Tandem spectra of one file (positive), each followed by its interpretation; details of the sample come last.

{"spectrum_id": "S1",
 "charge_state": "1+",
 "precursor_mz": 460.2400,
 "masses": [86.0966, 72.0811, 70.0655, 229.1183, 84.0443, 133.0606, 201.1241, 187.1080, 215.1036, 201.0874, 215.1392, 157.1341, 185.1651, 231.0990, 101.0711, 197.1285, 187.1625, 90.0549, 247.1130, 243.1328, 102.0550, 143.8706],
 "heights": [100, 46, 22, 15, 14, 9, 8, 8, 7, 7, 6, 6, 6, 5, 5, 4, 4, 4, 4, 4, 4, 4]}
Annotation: Ion formula C19H34N5O8+; adduct and structure open. Estimated probability 0.91. RT 1.1 min.
Annotated peaks: 229.1183: C10H17N2O4+ | 215.1392: C10H19N2O3+ | 215.1036: C9H15N2O4+ | 201.1241: C9H17N2O3+ | 201.0874: C8H13N2O4+ | 197.1285: C10H17N2O2+ | 187.1080: C8H15N2O3+ | 185.1651: C10H21N2O+ | 157.1341: C8H17N2O+ | 133.0606: C4H9N2O3+ | 102.0550: C4H8NO2+ | 101.0711: C4H9N2O+ | 90.0549: C3H8NO2+ | 86.0966: C5H12N+ | 84.0443: C4H6NO+ | 72.0811: C4H10N+ | 70.0655: C4H8N+

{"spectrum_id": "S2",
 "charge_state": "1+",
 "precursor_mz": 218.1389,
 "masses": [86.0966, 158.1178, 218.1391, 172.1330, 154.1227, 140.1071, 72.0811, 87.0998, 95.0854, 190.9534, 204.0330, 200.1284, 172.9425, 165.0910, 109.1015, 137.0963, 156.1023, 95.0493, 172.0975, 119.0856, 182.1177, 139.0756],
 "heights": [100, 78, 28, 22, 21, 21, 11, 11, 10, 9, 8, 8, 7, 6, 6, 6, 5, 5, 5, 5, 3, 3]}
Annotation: Ion formula C10H20NO4+; adduct and structure open. Class: Carboxylic acids and derivatives. Estimated probability 0.99. RT 1.1 min.
Annotated peaks: 218.1391: C10H20NO4+ (precursor) | 200.1284: C10H18NO3+ (H2O lost) | 172.1330: C9H18NO2+ (CH2O2 lost) | 172.0975: C8H14NO3+ (C2H6O lost) | 165.0910: C10H13O2+ (2 H2O + NH3 lost) | 158.1178: C8H16NO2+ (C2H4O2 lost) | 156.1023: C8H14NO2+ (C2H6O2 lost) | 154.1227: C9H16NO+ (CH2O2 + H2O lost) | 140.1071: C8H14NO+ (C2H6O3 lost) | 137.0963: C9H13O+ (CH7NO3 lost) | 119.0856: C9H11+ (CH9NO4 lost) | 109.1015: C8H13+ | 95.0854: C7H11+ | 95.0493: C6H7O+ | 86.0966: C5H12N+ | 72.0811: C4H10N+

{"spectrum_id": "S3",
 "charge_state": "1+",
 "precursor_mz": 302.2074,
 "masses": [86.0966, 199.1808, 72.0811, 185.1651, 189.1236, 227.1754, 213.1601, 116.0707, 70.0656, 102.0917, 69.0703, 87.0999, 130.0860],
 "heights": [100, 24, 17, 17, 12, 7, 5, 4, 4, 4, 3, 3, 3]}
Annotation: C14H28N3O4+; most likely C14H27N3O4 as [M+H]+. No structure assigned. Estimated probability 0.98. RT 1.1 min.
Annotated peaks: 227.1754: C12H23N2O2+ (C2H5NO2 lost) | 213.1601: C11H21N2O2+ (C3H7NO2 lost) | 199.1808: C11H23N2O+ | 189.1236: C8H17N2O3+ | 185.1651: C10H21N2O+ | 116.0707: C5H10NO2+ | 86.0966: C5H12N+ | 72.0811: C4H10N+ | 70.0656: C4H8N+

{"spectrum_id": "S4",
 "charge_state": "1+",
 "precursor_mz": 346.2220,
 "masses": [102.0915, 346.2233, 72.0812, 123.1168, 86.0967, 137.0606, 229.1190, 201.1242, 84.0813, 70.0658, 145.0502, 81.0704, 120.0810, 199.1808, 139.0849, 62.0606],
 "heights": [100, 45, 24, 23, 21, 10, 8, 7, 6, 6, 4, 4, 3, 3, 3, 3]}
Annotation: C17H32NO6+; most likely C17H31NO6 as [M+H]+. No structure assigned. Estimated probability 0.91. RT 1.2 min.
Annotated peaks: 346.2233: C17H32NO6+ (precursor) | 137.0606: C8H9O2+ | 123.1168: C9H15+ | 102.0915: C5H12NO+ | 86.0967: C5H12N+ | 84.0813: C5H10N+ | 72.0812: C4H10N+ | 70.0658: C4H8N+
Structure candidates for C17H31NO6 [M+H]+, most likely first: CC1(C)CC(OC(=O)CCC(=O)OCCO)CC(C)(C)N1CCO (in silico): 16% | CC1(C)CC(OCCOC(=O)CCC(=O)O)CC(C)(C)N1CCO (in silico): 5% | other: 79%

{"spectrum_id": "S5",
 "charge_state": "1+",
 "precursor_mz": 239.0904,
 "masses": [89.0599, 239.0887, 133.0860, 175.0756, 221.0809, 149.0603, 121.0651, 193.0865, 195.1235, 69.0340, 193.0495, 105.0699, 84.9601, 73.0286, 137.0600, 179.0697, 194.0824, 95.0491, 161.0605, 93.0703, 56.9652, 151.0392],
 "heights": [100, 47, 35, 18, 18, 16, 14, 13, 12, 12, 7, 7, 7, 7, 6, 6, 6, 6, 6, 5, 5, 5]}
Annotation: Tentative composition C12H15O5+. Estimated probability 0.82. RT 1.2 min.
Annotated peaks: 239.0887: C12H15O5+ (precursor) | 221.0809: C12H13O4+ (H2O lost) | 193.0865: C11H13O3+ (CH2O2 lost) | 193.0495: C10H9O4+ (C2H6O lost) | 179.0697: C10H11O3+ (C2H4O2 lost) | 175.0756: C11H11O2+ (CH2O2 + H2O lost) | 161.0605: C10H9O2+ (C2H6O3 lost) | 151.0392: C8H7O3+ (C4H8O2 lost) | 149.0603: C9H9O2+ (C3H6O3 lost) | 137.0600: C8H9O2+ | 121.0651: C8H9O+ | 105.0699: C8H9+ | 95.0491: C6H7O+ | 93.0703: C7H9+ | 89.0599: C4H9O2+ | 73.0286: C3H5O2+ | 69.0340: C4H5O+

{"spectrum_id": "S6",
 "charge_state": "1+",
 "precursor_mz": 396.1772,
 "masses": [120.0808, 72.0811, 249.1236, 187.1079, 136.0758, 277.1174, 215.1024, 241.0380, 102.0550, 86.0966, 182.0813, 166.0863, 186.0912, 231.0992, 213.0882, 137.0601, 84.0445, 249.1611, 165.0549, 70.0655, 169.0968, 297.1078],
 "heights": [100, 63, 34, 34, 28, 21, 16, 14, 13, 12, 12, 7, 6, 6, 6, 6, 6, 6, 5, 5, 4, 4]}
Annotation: C18H26N3O7+; most likely C18H25N3O7 as [M+H]+. No structure assigned. Class: Polypeptides. Estimated probability 0.97. RT 1.2 min.
Annotated peaks: 277.1174: C14H17N2O4+ | 249.1611: C14H21N2O2+ | 249.1236: C13H17N2O3+ | 215.1024: C9H15N2O4+ | 213.0882: C9H13N2O4+ | 187.1079: C8H15N2O3+ | 186.0912: C12H12NO+ | 182.0813: C9H12NO3+ | 169.0968: C8H13N2O2+ | 166.0863: C9H12NO2+ | 165.0549: C9H9O3+ | 137.0601: C8H9O2+ | 136.0758: C8H10NO+ | 120.0808: C8H10N+ | 102.0550: C4H8NO2+ | 86.0966: C5H12N+ | 84.0445: C4H6NO+ | 72.0811: C4H10N+ | 70.0655: C4H8N+
Structure candidates for C18H25N3O7 [M+H]+, most likely first: Val-Asp-Tyr, CC(C)C(N)C(=O)NC(CC(=O)O)C(=O)NC(Cc1ccc(O)cc1)C(=O)O: 49% | other: 51%

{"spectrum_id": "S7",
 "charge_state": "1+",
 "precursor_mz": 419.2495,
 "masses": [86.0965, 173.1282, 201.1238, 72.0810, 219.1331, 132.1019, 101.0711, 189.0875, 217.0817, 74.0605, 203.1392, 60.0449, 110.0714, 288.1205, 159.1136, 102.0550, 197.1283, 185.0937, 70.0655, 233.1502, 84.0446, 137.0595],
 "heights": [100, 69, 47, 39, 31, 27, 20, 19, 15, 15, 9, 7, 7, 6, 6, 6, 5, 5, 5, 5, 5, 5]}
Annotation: C18H35N4O7+; most likely C18H34N4O7 as [M+H]+. No structure assigned. Estimated probability 0.92. RT 1.3 min.
Annotated peaks: 233.1502: C10H21N2O4+ | 219.1331: C9H19N2O4+ | 217.0817: C8H13N2O5+ | 203.1392: C9H19N2O3+ | 201.1238: C9H17N2O3+ | 197.1283: C10H17N2O2+ | 189.0875: C7H13N2O4+ | 173.1282: C8H17N2O2+ | 137.0595: C8H9O2+ | 132.1019: C6H14NO2+ | 110.0714: C5H8N3+ | 102.0550: C4H8NO2+ | 101.0711: C4H9N2O+ | 86.0965: C5H12N+ | 84.0446: C4H6NO+ | 74.0605: C3H8NO+ | 72.0810: C4H10N+ | 70.0655: C4H8N+ | 60.0449: C2H6NO+

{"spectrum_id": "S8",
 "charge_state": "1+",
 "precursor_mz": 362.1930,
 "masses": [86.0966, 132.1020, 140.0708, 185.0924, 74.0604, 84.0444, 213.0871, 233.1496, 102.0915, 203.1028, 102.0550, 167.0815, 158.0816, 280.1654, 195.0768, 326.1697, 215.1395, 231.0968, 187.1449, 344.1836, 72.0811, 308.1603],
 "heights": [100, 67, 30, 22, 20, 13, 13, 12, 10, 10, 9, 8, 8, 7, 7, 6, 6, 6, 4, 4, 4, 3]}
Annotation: C15H28N3O7+; most likely C15H27N3O7 as [M+H]+. No structure assigned. Estimated probability 0.98. RT 1.3 min.
Annotated peaks: 326.1697: C15H24N3O5+ (2 H2O lost) | 280.1654: C14H22N3O3+ (CH6O4 lost) | 233.1496: C10H21N2O4+ | 231.0968: C9H15N2O5+ | 215.1395: C10H19N2O3+ | 213.0871: C9H13N2O4+ | 203.1028: C8H15N2O4+ | 195.0768: C9H11N2O3+ | 187.1449: C9H19N2O2+ | 185.0924: C8H13N2O3+ | 167.0815: C8H11N2O2+ | 158.0816: C7H12NO3+ | 140.0708: C7H10NO2+ | 132.1020: C6H14NO2+ | 102.0915: C5H12NO+ | 102.0550: C4H8NO2+ | 86.0966: C5H12N+ | 84.0444: C4H6NO+ | 74.0604: C3H8NO+
Structure candidates for C15H27N3O7 [M+H]+, most likely first: Glu-Thr-Leu, CC(C)CC(NC(=O)C(NC(=O)C(N)CCC(=O)O)C(C)O)C(=O)O: 7% | Glu-Thr-Ile, CCC(C)C(NC(=O)C(NC(=O)C(N)CCC(=O)O)C(C)O)C(=O)O: 4% | other: 89%

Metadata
Source given for the study: environmental samples
Mass spectrometer: Q Exactive
Preparation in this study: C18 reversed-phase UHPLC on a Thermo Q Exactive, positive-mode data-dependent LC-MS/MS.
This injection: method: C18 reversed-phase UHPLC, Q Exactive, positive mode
Dataset: EMP 500 Metabolomics
